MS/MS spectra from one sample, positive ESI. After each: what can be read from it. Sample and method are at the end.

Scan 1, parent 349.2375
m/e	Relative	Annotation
79.0545	79	C6H7+
93.0700	109	C7H9+
107.0856	165	C8H11+
125.0962	113	C8H13O+
135.1169	316	C10H15+
149.0963	92	C10H13O+
153.1275	174	C10H17O+
163.0755	533	C10H11O2+
163.1118	76	C11H15O+
175.1118	135	C12H15O+
191.1068	255	C12H15O2+
203.1277	98	C10H19O4+
231.1592	267	C12H23O4+
233.1539	114	C15H21O2+
261.1851	1000	C17H25O2+
289.2165	92	C19H29O2+
317.2114	767	C20H29O3+
349.2377	206	precursor
Likely formula C21H32O4 ([M+H]+, ion C21H33O4+). Observed at 10.9 min.

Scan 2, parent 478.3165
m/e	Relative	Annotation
81.0702	177	C6H9+
91.0544	176	C7H7+
93.0699	327	C7H9+
95.0856	1000	C7H11+
105.0700	178	C8H9+
117.0699	202	C9H9+
129.0699	385	C10H9+
131.0856	187	C10H11+
135.0806	333	C9H11O+
143.0856	239	C11H11+
157.1014	317	C12H13+
169.1013	192	C13H13+
171.1169	294	C13H15+
183.1168	201	C14H15+
197.1326	180	C15H17+
263.1799	274
281.1902	286
313.2165	714	C21H29O2+
Likely formula C27H40O6 ([M+NH4]+, ion C27H44NO6+). Observed at 10.8 min.

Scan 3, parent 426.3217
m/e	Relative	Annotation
79.0544	217	C6H7+
81.0701	277	C6H9+
91.0543	532	C7H7+
93.0702	209	C7H9+
105.0700	255	C8H9+
117.0700	675	C9H9+
119.0857	306	C9H11+
129.0702	257	C10H9+
131.0854	260	C10H11+
133.1011	292	C10H13+
143.0858	279	C11H11+
157.1012	303	C12H13+
159.1168	214	C12H15+
161.0963	1000	C11H13O+
171.1169	240	C13H15+
183.1171	286	C14H15+
313.2166	250	C21H29O2+
345.2436	343	C22H33O3+
Likely formula C24H40O5 ([M+NH4]+, ion C24H44NO5+). Observed at 10.7 min.

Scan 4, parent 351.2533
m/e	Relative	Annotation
93.0702	31
107.0857	51	C8H11+
125.0962	54	C8H13O+
135.1168	89	C10H15+
151.1120	45	C10H15O+
153.1277	69	C10H17O+
163.1122	31
165.0911	153	C10H13O2+
177.1279	41	C12H17O+
193.1225	96	C12H17O2+
203.1280	41	C10H19O4+
231.1592	105	C12H23O4+
263.2008	1000	C17H27O2+
291.2318	34
319.2272	284	C20H31O3+
351.2534	78	precursor
The ion is C21H35O4+. Observed at 11.0 min.

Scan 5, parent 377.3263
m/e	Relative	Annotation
89.0599	1000
107.0703	80	C4H11O3+
133.0861	546
137.0836	32
140.9649	35
151.0964	79	C6H15O4+
177.1119	100
195.1229	715	C8H19O5+
Likely formula C21H44O5 ([M+H]+, ion C21H45O5+). Observed at 10.9 min.
Candidates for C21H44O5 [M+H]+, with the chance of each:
  46% 2-[2-[2-(2-tridecoxyethoxy)ethoxy]ethoxy]ethanol, CCCCCCCCCCCCCOCCOCCOCCOCCO
  3% 2-[2-[2-[2-(11-methyldodecoxy)ethoxy]ethoxy]ethoxy]ethanol, CC(C)CCCCCCCCCCOCCOCCOCCOCCO
  51% none of these

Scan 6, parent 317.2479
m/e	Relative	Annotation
81.0703	267	C6H9+
91.0543	151	C7H7+
93.0700	174	C7H9+
95.0856	243	C7H11+
105.0700	167	C8H9+
107.0856	170	C8H11+
119.0853	221	C9H11+
121.1013	205	C9H13+
131.0855	133	C10H11+
133.1015	311	C10H13+
135.1171	160	C10H15+
145.1012	130	C11H13+
147.1169	213	C11H15+
161.1328	240	C12H17+
175.1483	153	C13H19+
267.2112	160	C20H27+
285.2212	227	C20H29O+
317.2477	1000	precursor
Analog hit: FA 20:5 ethyl ester | [M+H]+ | delta -14.0157 | -CH2. 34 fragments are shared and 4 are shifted. Likely C21H32O2, observed as [M+H]+. Probably one CH2 fewer (demethylated form or lower homolog); the site is not known. Treat the relationship as a lead only. Observed at 11.1 min.

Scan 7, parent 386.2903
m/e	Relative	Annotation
81.0701	48	C6H9+
83.0858	31	C6H11+
84.0446	354	C4H6NO+
95.0856	74	C7H11+
97.1012	34	C7H13+
98.0602	254	C5H8NO+
109.1013	38	C8H13+
116.0707	529	C5H10NO2+
144.0657	1000	C6H10NO3+
158.0814	306	C7H12NO3+
159.0655	70	C7H11O4+
176.0920	622	C7H14NO4+
319.3002	43
326.2690	34	C19H36NO3+
336.3264	46
368.3528	32
386.2905	31	precursor
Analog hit: aminoadipic-acid-C14:0 | CCCCCCCCCCCCCC(=O)NC(CCCC(=O)O)C(=O)O | [M+H]+ | delta +14.0157 | +CH2. (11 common, 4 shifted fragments) Likely C21H39NO5, observed as [M+H]+. Most simply one more CH2 (methylated form or homolog), position undetermined. Observed at 10.8 min.

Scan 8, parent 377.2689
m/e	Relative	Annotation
85.0650	125	C5H9O+
109.0649	39
135.1169	62	C10H15+
149.0599	32
151.0752	34
153.1275	41	C10H17O+
191.1068	126	C12H15O2+
193.1218	34
203.1435	31
231.1589	49	C12H23O4+
261.1852	1000	C17H25O2+
345.2428	120	C22H33O3+
377.2681	84	precursor
The ion is C23H37O4+. Observed at 11.1 min.

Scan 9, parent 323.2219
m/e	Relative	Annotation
97.1013	44	C7H13+
107.0856	53	C8H11+
125.0963	80	C8H13O+
135.0805	39
165.0912	201	C10H13O2+
203.1279	64	C10H19O4+
235.1696	1000	C15H23O2+
291.1958	146	C18H27O3+
323.2204	48	precursor
Likely formula C19H30O4 ([M+H]+, ion C19H31O4+). Observed at 10.7 min.

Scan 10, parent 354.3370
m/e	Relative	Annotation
81.0701	774	C6H9+
83.0858	776	C6H11+
85.1013	178	C6H13+
95.0856	644	C7H11+
97.1013	1000	C7H13+
107.0856	188	C8H11+
109.1012	407	C8H13+
111.1170	564	C8H15+
121.1013	241	C9H13+
123.1168	366	C9H15+
125.1327	228	C9H17+
135.1170	200	C10H15+
141.1278	179	C9H17O+
161.1325	172	C12H17+
301.2895	175	C22H37+
319.2996	476	C22H39O+
337.3098	206	C22H41O2+
354.3373	425	precursor
The ion is C22H44NO2+. Observed at 11.0 min.

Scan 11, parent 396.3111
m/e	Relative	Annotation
79.0545	360	C6H7+
81.0701	532	C6H9+
91.0543	605	C7H7+
93.0700	630	C7H9+
95.0856	441	C7H11+
105.0701	474	C8H9+
117.0700	1000	C9H9+
119.0858	638	C9H11+
121.1013	484	C9H13+
129.0701	396	C10H9+
131.0857	913	C10H11+
133.1014	487	C10H13+
145.1013	685	C11H13+
157.1016	385	C12H13+
159.1171	540	C12H15+
171.1168	401	C13H15+
173.1326	464	C13H17+
183.1166	461	C14H15+
The ion is C23H42NO4+. Observed at 10.8 min.

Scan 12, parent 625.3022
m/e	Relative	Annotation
421.2393	87	C28H29N4+
465.2290	156
466.2334	8
476.2579	10	C33H34NO2+
479.2440	29
493.2603	28	C31H33N4O2+
507.2772	12
508.2834	52
521.2941	11
537.2481	27
547.2672	12
551.2654	55	C33H35N4O4+
552.2734	162
565.2816	32	C34H37N4O4+
579.2971	62	C35H39N4O4+
581.3127	240	C35H41N4O4+
593.2773	11	C35H37N4O5+
625.3029	1000	precursor
Likely formula C36H40N4O6 ([M+H]+, ion C36H41N4O6+). Likely class: Tetrapyrroles and derivatives. Observed at 10.8 min.
Candidates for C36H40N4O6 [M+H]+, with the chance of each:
  22% C=Cc1c(C)c2cc3nc(c(CC(=O)OC)c4nc(cc5[nH]c(cc1[nH]2)c(C)c5CC)C(C)=C4C(=O)O)C(CCC(=O)OC)C3C
  78% none of these

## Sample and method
Source given for the study: Ocean Environmental Samples
MS platform: Q Exactive
Method: Q Exactive
Dataset: 220420 EcoHABMBARI0421 EnvMetabOrbi
MassIVE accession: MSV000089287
